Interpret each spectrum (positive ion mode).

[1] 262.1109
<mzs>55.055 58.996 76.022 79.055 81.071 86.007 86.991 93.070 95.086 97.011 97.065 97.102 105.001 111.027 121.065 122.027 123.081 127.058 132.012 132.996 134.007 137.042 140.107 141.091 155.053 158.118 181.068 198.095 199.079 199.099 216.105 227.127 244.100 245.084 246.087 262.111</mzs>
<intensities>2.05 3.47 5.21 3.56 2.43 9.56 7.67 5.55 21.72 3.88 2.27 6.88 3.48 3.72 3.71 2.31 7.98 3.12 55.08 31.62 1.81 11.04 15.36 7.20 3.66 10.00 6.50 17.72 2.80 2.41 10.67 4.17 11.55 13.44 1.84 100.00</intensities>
<ion>"" "C2H3S+" "C2H6NS+" "C6H7+" "C6H9+" "C3H4NS+" "C3H3OS+" "C7H9+" "C7H11+" "C5H5S+" "C6H9O+" "C7H13+" "C3H5O2S+" "C6H7S+" "C8H9O+" "C3H8NO2S+" "C8H11O+" "C7H11S+" "C4H6NO2S+" "C4H5O3S+" "" "C8H9S+" "C8H14NO+" "C8H13O2+" "C8H11OS+" "C8H16NO2+" "C10H13OS+ (CH7NO3 lost)" "C10H16NOS+ (CH2O2 + H2O lost)" "C10H15O2S+ (CH5NO2 lost)" "" "C10H18NO2S+ (CH2O2 lost)" "" "C11H18NO3S+ (H2O lost)" "C11H17O4S+ (NH3 lost)" "" "C11H20NO4S+ (precursor)"</ion>
What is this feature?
Likely formula C11H19NO4S ([M+H]+, ion C11H20NO4S+). (p = 0.93). Retention time: 2.4 min.
Possible structures for C11H19NO4S [M+H]+ (probability): O=C(O)CCCCCCC1NC(C(=O)O)CS1 (in silico) (18%); not listed (82%)

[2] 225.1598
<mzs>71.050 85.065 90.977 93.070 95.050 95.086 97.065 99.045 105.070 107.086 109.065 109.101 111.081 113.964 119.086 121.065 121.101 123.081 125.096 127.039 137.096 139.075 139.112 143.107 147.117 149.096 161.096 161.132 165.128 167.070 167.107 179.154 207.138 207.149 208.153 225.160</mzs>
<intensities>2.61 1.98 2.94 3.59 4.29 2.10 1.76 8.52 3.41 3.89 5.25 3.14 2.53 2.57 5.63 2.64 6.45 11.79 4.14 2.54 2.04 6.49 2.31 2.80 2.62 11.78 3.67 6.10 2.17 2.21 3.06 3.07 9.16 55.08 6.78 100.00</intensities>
<ion>"C4H7O+" "" "" "C7H9+" "C6H7O+" "" "" "C5H7O2+" "C8H9+" "C8H11+" "C7H9O+" "C8H13+" "C7H11O+" "" "C9H11+" "C8H9O+" "C9H13+" "C8H11O+" "C8H13O+" "" "" "C8H11O2+ (C4H10N2 lost)" "C9H15O+ (C3H6N2O lost)" "C8H15O2+ (C4H6N2 lost)" "C11H15+ (CH6N2O2 lost)" "C10H13O+ (C2H8N2O lost)" "C11H13O+ (CH8N2O lost)" "" "" "" "C10H15O2+ (C2H6N2 lost)" "C11H19N2+ (CH2O2 lost)" "" "C12H19N2O+ (H2O lost)" "" "C12H21N2O2+ (precursor)"</ion>
Annotation?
Likely formula C12H20N2O2 ([M+H]+, ion C12H21N2O2+). (p = 0.97). Retention time: 2.4 min.

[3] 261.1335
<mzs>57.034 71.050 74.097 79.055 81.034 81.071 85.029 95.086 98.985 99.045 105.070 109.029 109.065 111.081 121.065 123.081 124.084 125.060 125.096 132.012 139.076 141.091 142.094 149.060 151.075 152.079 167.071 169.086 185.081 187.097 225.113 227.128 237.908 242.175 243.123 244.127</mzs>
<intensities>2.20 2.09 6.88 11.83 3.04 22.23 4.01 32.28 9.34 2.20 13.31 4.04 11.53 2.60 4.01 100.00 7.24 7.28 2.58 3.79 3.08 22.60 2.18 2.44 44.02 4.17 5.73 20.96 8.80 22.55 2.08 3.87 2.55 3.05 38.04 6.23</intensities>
<ion>"" "" "" "C6H7+" "" "C6H9+" "C4H5O2+" "C7H11+" "" "" "C8H9+" "C6H5O2+" "C7H9O+" "" "C8H9O+" "C8H11O+" "" "C7H9O2+" "" "" "" "C8H13O2+" "" "" "C9H11O2+" "" "C9H11O3+ (C3H10O3 lost)" "C9H13O3+ (C3H8O3 lost)" "C9H13O4+ (C3H8O2 lost)" "C9H15O4+ (C3H6O2 lost)" "" "" "" "" "C12H19O5+ (H2O lost)" ""</ion>
Identity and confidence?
Likely formula C12H20O6 ([M+H]+, ion C12H21O6+). (p = 0.80). Retention time: 2.4 min.

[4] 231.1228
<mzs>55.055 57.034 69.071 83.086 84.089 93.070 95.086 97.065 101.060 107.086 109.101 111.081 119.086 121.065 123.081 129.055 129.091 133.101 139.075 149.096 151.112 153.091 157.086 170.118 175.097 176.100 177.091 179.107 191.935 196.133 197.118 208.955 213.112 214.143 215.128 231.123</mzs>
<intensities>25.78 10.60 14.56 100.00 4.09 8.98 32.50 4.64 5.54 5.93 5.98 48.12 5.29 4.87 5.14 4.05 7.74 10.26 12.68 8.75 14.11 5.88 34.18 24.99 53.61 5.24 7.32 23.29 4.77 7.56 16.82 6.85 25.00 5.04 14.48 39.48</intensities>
<ion>"C4H7+" "C3H5O+" "C5H9+" "C6H11+" "" "C7H9+" "C7H11+" "C6H9O+" "C5H9O2+" "C8H11+" "C8H13+" "C7H11O+" "C9H11+" "C8H9O+" "C8H11O+" "C6H9O3+" "C7H13O2+" "C10H13+ (CH6O5 lost)" "C8H11O2+ (C3H8O3 lost)" "C10H13O+ (CH6O4 lost)" "C10H15O+ (CH4O4 lost)" "C9H13O2+ (C2H6O3 lost)" "C8H13O3+ (C3H6O2 lost)" "" "C8H15O4+ (C3H4O lost)" "" "C11H13O2+ (3 H2O lost)" "" "" "" "" "" "C11H17O4+ (H2O lost)" "" "" "C11H19O5+ (precursor)"</ion>
What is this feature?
Likely formula C11H18O5 ([M+H]+, ion C11H19O5+). (p = 0.89). Retention time: 2.5 min.
Possible structures for C11H18O5 [M+H]+ (probability): 8-(oxiran-2-ylmethoxy)-8-oxooctanoic acid, O=C(O)CCCCCCC(=O)OCC1CO1 (19%); not listed (81%)

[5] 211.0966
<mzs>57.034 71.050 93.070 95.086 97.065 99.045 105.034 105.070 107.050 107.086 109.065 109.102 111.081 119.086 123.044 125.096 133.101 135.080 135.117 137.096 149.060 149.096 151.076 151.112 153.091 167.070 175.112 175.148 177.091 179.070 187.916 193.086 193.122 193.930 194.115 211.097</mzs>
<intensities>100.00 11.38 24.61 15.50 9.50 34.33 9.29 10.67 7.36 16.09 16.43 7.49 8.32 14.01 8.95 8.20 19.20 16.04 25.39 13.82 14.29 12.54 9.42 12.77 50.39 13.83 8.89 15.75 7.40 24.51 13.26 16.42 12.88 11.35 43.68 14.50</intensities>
<ion>"C3H5O+" "C4H7O+" "C7H9+" "C7H11+" "C6H9O+" "C5H7O2+" "C7H5O+" "C8H9+" "C7H7O+" "C8H11+" "C7H9O+" "C8H13+" "C7H11O+" "C9H11+ (C2H4O4 lost)" "C7H7O2+ (C4H8O2 lost)" "C8H13O+ (C3H2O3 lost)" "C10H13+ (CH2O4 lost)" "C9H11O+ (C2H4O3 lost)" "" "C9H13O+ (C2H2O3 lost)" "C9H9O2+ (C2H6O2 lost)" "C10H13O+ (CH2O3 lost)" "C9H11O2+ (C2H4O2 lost)" "" "C9H13O2+ (C2H2O2 lost)" "C9H11O3+ (C2H4O lost)" "" "" "" "C10H11O3+ (CH4O lost)" "" "C11H13O3+ (H2O lost)" "" "" "" "C11H15O4+ (precursor)"</ion>
Which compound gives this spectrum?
Likely formula C11H14O4 ([M+H]+, ion C11H15O4+). (p = 0.90). Retention time: 2.6 min.

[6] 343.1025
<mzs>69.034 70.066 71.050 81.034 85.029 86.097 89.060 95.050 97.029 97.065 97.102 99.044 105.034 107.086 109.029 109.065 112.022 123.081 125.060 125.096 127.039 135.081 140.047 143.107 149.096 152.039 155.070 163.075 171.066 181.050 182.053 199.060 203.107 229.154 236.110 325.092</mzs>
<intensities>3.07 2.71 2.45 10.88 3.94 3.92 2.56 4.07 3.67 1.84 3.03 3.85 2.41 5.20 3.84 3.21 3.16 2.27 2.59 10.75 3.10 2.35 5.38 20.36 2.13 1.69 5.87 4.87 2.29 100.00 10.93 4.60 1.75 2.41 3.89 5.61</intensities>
<ion>"" "" "" "C5H5O+" "" "" "" "C6H7O+" "" "" "" "" "" "C8H11+" "" "" "" "" "" "C8H13O+" "" "" "" "C8H15O2+" "" "" "C8H11O3+" "C10H11O2+" "" "C9H9O4+" "" "C9H11O5+" "" "" "" "C15H17O8+ (H2O lost)"</ion>
Which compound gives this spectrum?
Ion formula C15H19O9+; adduct and structure open. (p = 0.98). Retention time: 2.7 min.

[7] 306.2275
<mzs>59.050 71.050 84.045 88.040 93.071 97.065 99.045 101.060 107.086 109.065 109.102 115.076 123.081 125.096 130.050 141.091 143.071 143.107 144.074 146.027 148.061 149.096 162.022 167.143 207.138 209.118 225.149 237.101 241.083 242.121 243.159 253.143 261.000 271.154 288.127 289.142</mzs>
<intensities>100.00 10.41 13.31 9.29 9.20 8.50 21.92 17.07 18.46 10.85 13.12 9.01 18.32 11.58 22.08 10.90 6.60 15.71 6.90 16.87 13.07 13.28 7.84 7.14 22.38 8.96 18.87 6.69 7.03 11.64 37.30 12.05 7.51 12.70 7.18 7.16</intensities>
<ion>"C3H7O+" "C4H7O+" "" "" "C7H9+" "C6H9O+" "C5H7O2+" "C5H9O2+" "C8H11+" "C7H9O+" "C8H13+" "C6H11O2+" "C8H11O+" "C8H13O+" "" "C8H13O2+" "C7H11O3+" "C8H15O2+" "" "" "" "C10H13O+" "" "C11H19O+" "C13H19O2+ (C2H13NO3 lost)" "" "C13H21O3+ (C2H11NO2 lost)" "" "" "" "C13H23O4+ (C2H9NO lost)" "" "" "" "" ""</ion>
Which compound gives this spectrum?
Ion formula C15H32NO5+; adduct and structure open. (p = 0.95). Retention time: 2.7 min.

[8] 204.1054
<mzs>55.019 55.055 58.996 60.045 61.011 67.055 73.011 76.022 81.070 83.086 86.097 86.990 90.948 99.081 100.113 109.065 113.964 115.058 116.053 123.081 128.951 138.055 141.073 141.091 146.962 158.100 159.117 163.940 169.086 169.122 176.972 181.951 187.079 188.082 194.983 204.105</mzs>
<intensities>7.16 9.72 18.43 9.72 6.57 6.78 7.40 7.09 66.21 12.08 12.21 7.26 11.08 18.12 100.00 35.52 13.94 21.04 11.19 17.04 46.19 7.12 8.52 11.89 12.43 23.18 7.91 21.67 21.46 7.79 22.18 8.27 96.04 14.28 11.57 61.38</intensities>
<ion>"C3H3O+" "C4H7+" "C2H3S+" "C2H6NO+" "C2H5S+" "C5H7+" "C3H5S+" "C2H6NS+" "C6H9+" "C6H11+" "C5H12N+" "C3H3OS+" "" "C6H11O+" "C6H14N+" "C7H9O+ (C2H9NOS lost)" "" "C6H11S+ (C3H7NO2 lost)" "C5H10NS+ (C4H8O2 lost)" "C8H11O+ (CH7NOS lost)" "" "" "C8H13S+ (CH5NO2 lost)" "C8H13O2+ (CH5NS lost)" "" "C8H16NS+ (CH2O2 lost)" "" "" "" "" "" "" "C9H15O2S+ (NH3 lost)" "" "" "C9H18NO2S+ (precursor)"</ion>
Annotation?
Likely formula C9H17NO2S ([M+H]+, ion C9H18NO2S+). (p = 0.96). Retention time: 2.8 min.
Possible structures for C9H17NO2S [M+H]+ (probability): 2-pentyl-1,3-thiazolidine-4-carboxylic acid, CCCCCC1NC(C(=O)O)CS1 (23%); 2-pentan-2-yl-1,3-thiazolidine-4-carboxylic acid, CCCC(C)C1NC(C(=O)O)CS1 (19%); not listed (58%)

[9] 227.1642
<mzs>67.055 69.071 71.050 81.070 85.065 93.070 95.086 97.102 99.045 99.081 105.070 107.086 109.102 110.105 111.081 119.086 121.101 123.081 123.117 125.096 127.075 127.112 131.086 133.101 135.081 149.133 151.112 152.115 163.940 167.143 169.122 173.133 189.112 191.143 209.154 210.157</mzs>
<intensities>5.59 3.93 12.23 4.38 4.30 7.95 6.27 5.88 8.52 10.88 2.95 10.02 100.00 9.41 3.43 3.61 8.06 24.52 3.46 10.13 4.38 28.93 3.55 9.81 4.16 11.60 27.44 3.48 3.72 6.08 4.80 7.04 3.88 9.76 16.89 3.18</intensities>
<ion>"C5H7+" "C5H9+" "C4H7O+" "C6H9+" "C5H9O+" "C7H9+" "C7H11+" "C7H13+" "C5H7O2+" "" "C8H9+" "C8H11+" "C8H13+" "" "C7H11O+" "" "" "C8H11O+" "C9H15+" "C8H13O+" "C7H11O2+" "C8H15O+" "" "C10H13+ (C3H10O3 lost)" "" "" "C10H15O+ (C3H8O2 lost)" "" "" "C11H19O+ (C2H4O2 lost)" "C10H17O2+ (C3H6O lost)" "" "" "C13H19O+ (2 H2O lost)" "C13H21O2+ (H2O lost)" ""</ion>
What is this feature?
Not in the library, but it fragments like 6-[(2Z)-pent-2-en-1-yl]oxan-2-one (CCC=CCC1CCCC(=O)O1) offset by +58.0419 = +C3H6O. Likely C13H22O3, observed as [M+H]+. Treat the relationship as a lead only. Retention time: 2.8 min.

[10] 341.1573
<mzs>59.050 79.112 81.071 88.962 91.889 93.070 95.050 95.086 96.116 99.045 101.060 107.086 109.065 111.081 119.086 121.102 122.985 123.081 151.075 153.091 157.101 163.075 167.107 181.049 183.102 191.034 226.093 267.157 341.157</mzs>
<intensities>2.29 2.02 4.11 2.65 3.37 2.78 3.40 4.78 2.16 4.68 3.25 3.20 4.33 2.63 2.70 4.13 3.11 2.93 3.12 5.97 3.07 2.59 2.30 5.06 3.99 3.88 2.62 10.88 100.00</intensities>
<ion>"C3H7O+" "" "C6H9+" "" "" "C7H9+" "C6H7O+" "C7H11+" "" "C5H7O2+" "C5H9O2+" "C8H11+" "C7H9O+" "C7H11O+" "C9H11+" "C9H13+" "" "C8H11O+" "C9H11O2+" "C9H13O2+" "C12H13+" "C10H11O2+" "C10H15O2+" "C9H9O4+" "C10H15O3+" "" "" "C13H24NaO4+ (C2H2O3 lost)" "C15H26NaO7+ (precursor)"</ion>
Which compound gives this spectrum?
Likely formula C15H26O7 ([M+Na]+, ion C15H26NaO7+). This ion alone may not settle the call. (p = 0.92). Retention time: 3.0 min.

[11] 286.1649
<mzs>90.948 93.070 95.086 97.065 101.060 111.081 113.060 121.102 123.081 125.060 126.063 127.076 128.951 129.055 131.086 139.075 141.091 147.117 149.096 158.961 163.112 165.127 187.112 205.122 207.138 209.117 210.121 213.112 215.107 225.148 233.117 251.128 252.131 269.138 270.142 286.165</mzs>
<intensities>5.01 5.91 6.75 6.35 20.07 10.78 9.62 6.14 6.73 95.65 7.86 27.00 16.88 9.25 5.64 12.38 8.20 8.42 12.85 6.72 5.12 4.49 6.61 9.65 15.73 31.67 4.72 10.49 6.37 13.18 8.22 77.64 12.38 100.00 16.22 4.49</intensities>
<ion>"" "C7H9+" "C7H11+" "C6H9O+" "C5H9O2+" "C7H11O+" "C6H9O2+" "C9H13+" "C8H11O+" "C7H9O2+" "" "C7H11O2+" "" "C6H9O3+" "C10H11+" "C8H11O2+" "C8H13O2+" "C11H15+" "C10H13O+" "" "C11H15O+" "C11H17O+" "C13H15O+ (CH9NO4 lost)" "C13H17O2+ (CH7NO3 lost)" "C13H19O2+ (CH5NO3 lost)" "C12H17O3+ (C2H7NO2 lost)" "" "C11H17O4+ (C3H7NO lost)" "C14H15O2+ (H9NO3 lost)" "C13H21O3+ (CH3NO2 lost)" "C14H17O3+ (2 H2O + NH3 lost)" "C14H19O4+ (H2O + NH3 lost)" "" "C14H21O5+ (NH3 lost)" "" "C14H24NO5+ (precursor)"</ion>
Best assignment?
Likely formula C14H20O5 ([M+NH4]+, ion C14H24NO5+). (p = 0.99). Retention time: 3.0 min.

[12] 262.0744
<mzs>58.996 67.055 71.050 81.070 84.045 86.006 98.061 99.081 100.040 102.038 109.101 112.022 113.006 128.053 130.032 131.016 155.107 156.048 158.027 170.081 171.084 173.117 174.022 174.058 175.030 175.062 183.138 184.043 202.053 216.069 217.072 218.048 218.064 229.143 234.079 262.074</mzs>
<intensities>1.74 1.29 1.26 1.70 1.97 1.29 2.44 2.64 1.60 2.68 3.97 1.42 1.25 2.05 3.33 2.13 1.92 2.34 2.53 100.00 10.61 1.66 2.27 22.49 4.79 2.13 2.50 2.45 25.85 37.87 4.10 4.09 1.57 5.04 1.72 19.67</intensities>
<ion>"" "" "" "" "" "" "" "" "" "" "" "" "" "" "" "" "" "" "" "C8H12NO3+ (C2H4O2S lost)" "" "" "" "C7H12NO2S+ (C3H4O3 lost)" "" "" "" "" "C8H12NO3S+ (C2H4O2 lost)" "C9H14NO3S+ (CH2O2 lost)" "" "C8H12NO4S+ (C2H4O lost)" "" "" "" "C10H16NO5S+ (precursor)"</ion>
Best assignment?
Ion formula C10H16NO5S+; adduct and structure open. Likely class: Carboxylic acids and derivatives. (p = 0.97). Retention time: 3.1 min.
Possible structures for C10H17NO6S [M+H-H2O]+ (probability): O=C(O)CCCC(NC(CCS)C(=O)O)C(=O)O (6%); CSCCC(NC(CCC(=O)O)C(=O)O)C(=O)O (4%); not listed (90%)

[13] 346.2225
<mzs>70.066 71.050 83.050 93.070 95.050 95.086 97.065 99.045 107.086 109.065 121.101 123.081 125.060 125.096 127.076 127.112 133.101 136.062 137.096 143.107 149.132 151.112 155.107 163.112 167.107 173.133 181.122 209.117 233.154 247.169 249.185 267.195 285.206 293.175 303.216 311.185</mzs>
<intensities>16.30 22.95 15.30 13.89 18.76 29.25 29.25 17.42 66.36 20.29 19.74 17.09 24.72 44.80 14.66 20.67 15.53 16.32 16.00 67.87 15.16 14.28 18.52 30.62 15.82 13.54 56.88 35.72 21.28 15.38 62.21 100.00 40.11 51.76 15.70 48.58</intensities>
<ion>"" "C4H7O+" "C5H7O+" "C7H9+" "C6H7O+" "C7H11+" "C6H9O+" "C5H7O2+" "C8H11+" "C7H9O+" "C9H13+" "C8H11O+" "C7H9O2+" "C8H13O+" "C7H11O2+" "C8H15O+" "C10H13+" "" "C9H13O+" "C8H15O2+" "C11H17+" "C10H15O+" "C9H15O2+" "C11H15O+" "C10H15O2+" "C13H17+" "C11H17O2+" "" "C15H21O2+" "C16H23O2+ (CH9NO4 lost)" "C16H25O2+ (CH7NO4 lost)" "C16H27O3+ (CH5NO3 lost)" "C16H29O4+ (CH3NO2 lost)" "C17H25O4+ (2 H2O + NH3 lost)" "" ""</ion>
Best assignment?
Likely formula C17H28O6 ([M+NH4]+, ion C17H32NO6+). (p = 0.93). Retention time: 3.1 min.

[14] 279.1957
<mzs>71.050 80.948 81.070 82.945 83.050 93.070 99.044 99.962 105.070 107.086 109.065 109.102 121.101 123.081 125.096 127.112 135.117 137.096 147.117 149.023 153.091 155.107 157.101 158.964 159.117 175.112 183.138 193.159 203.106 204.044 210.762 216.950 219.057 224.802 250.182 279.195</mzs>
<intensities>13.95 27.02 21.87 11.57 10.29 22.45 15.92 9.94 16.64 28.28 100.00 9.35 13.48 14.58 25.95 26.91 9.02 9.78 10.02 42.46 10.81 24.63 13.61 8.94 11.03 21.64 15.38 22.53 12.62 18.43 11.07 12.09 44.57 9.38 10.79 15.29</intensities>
<ion>"C4H7O+" "" "C6H9+" "" "C5H7O+" "C7H9+" "C5H7O2+" "" "C8H9+" "C8H11+" "C7H9O+" "C8H13+" "C9H13+" "C8H11O+" "C8H13O+" "C8H15O+" "C10H15+" "C9H13O+" "C11H15+" "" "C9H13O2+" "C9H15O2+" "" "" "C12H15+" "C12H15O+" "C11H19O2+ (C6H8O lost)" "C13H21O+ (C4H6O2 lost)" "" "" "" "" "" "" "" "C17H27O3+ (precursor)"</ion>
Best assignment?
Ion formula C17H27O3+; adduct and structure open. (p = 0.98). Retention time: 3.4 min.

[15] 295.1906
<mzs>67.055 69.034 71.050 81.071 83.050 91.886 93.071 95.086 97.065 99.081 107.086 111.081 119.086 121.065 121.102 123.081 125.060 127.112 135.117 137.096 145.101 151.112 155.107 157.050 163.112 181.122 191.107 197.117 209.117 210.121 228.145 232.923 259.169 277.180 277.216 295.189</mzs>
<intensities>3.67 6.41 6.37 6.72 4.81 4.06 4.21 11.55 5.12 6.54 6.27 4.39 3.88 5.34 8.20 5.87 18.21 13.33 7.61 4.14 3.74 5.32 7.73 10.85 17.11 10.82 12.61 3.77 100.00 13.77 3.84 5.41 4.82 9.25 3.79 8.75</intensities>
<ion>"" "C4H5O+" "C4H7O+" "C6H9+" "C5H7O+" "" "C7H9+" "C7H11+" "C6H9O+" "C6H11O+" "C8H11+" "C7H11O+" "" "C8H9O+" "C9H13+" "C8H11O+" "C7H9O2+" "C8H15O+" "C10H15+" "C9H13O+" "" "C10H15O+" "C9H15O2+" "C7H9O4+" "C11H15O+" "C11H17O2+" "C12H15O2+" "" "C12H17O3+ (C5H10O lost)" "" "" "" "C17H23O2+ (2 H2O lost)" "C17H25O3+ (H2O lost)" "" "C17H27O4+ (precursor)"</ion>
What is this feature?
Ion formula C17H27O4+; adduct and structure open. (p = 1.00). Retention time: 3.6 min.

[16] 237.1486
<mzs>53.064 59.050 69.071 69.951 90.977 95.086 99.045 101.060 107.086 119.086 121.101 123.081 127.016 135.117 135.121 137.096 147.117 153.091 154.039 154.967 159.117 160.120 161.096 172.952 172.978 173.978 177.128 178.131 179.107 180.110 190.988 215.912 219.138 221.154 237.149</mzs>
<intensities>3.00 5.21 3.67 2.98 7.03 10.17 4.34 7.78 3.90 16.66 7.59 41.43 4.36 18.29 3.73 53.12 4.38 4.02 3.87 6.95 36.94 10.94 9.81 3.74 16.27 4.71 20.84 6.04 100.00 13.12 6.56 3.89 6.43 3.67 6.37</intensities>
<ion>"" "C3H7O+" "" "" "" "C7H11+" "C5H7O2+" "C5H9O2+" "" "C9H11+" "C9H13+" "C8H11O+" "" "C10H15+" "" "C9H13O+" "C11H15+ (C3H6O3 lost)" "C9H13O2+ (C5H8O lost)" "" "" "C12H15+ (C2H6O3 lost)" "" "C11H13O+ (C3H8O2 lost)" "" "" "" "C12H17O+ (C2H4O2 lost)" "" "C11H15O2+ (C3H6O lost)" "" "" "" "C14H19O2+ (H2O lost)" "" "C14H21O3+ (precursor)"</ion>
What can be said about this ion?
Ion formula C14H21O3+; adduct and structure open. (p = 1.00). Retention time: 3.6 min.

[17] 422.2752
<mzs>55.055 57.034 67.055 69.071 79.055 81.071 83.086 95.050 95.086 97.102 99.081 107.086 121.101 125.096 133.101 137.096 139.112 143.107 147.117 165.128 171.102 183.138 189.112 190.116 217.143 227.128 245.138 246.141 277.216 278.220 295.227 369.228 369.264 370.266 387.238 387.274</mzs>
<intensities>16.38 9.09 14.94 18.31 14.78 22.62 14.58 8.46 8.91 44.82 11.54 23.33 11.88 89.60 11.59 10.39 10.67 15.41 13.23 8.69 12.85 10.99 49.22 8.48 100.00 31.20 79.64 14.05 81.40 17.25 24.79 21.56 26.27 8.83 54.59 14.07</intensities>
<ion>"C4H7+" "C3H5O+" "C5H7+" "C5H9+" "C6H7+" "C6H9+" "C6H11+" "C6H7O+" "C7H11+" "C7H13+" "C6H11O+" "C8H11+" "C9H13+" "C8H13O+" "C10H13+" "C9H13O+" "C9H15O+" "C8H15O2+" "C11H15+" "C11H17O+" "C9H15O3+" "C11H19O2+" "C9H17O4+" "" "C11H21O4+" "C12H19O4+" "C12H21O5+" "" "C18H29O2+" "" "C18H31O3+" "C20H33O6+ (2 H2O + NH3 lost)" "" "" "C20H35O7+ (H2O + NH3 lost)" ""</ion>
Identity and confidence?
Likely formula C20H36O8 ([M+NH4]+, ion C20H40NO8+). (p = 0.98). Retention time: 3.9 min.

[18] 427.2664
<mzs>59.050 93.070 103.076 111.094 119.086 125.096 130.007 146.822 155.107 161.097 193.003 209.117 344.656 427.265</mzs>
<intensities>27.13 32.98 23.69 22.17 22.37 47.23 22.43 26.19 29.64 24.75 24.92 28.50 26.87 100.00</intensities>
<ion>"C3H7O+" "C7H9+" "C5H11O2+" "" "C9H11+" "C8H13O+" "" "" "C9H15O2+" "C11H13O+" "" "" "" "C21H40NaO7+ (precursor)"</ion>
Identity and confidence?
Likely formula C21H40O7 ([M+Na]+, ion C21H40NaO7+). This ion alone may not settle the call. (p = 0.91). Retention time: 3.9 min.

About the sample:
Species: Homo sapiens
Instrument: Q Exactive
Study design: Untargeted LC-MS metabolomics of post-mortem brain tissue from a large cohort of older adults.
Material: brain tissue
Title: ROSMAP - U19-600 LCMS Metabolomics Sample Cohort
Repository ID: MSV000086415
